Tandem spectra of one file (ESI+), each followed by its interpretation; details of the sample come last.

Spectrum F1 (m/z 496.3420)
Very strong: 184.074 [C5H15NO4P+]
Strong: 104.107 [C5H14NO+] 496.337 [precursor]
Medium: 86.096 [C5H12N+] 258.110 [C8H21NO6P+] 313.270
Which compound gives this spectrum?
lysophosphatidylcholine; LPC 16:0; C24H50NO7P; [M+H]+. Elutes at 6.4 min.

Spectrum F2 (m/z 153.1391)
Very strong: 153.140 [precursor]
Medium: 96.082 [C6H10N+ (loss of C3H7N)] 125.108 [C7H13N2+ (loss of C2H4)]
Weak: 98.085
What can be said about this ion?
Ion formula C9H17N2+; adduct and structure open. Elutes at 12.1 min.

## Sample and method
Instrument: impact
Run details: blank or medium control
Study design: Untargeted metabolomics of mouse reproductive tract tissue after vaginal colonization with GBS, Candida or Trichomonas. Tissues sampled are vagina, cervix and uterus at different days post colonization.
Method: C18 RP-UHPLC positive maXis Impact
Keywords: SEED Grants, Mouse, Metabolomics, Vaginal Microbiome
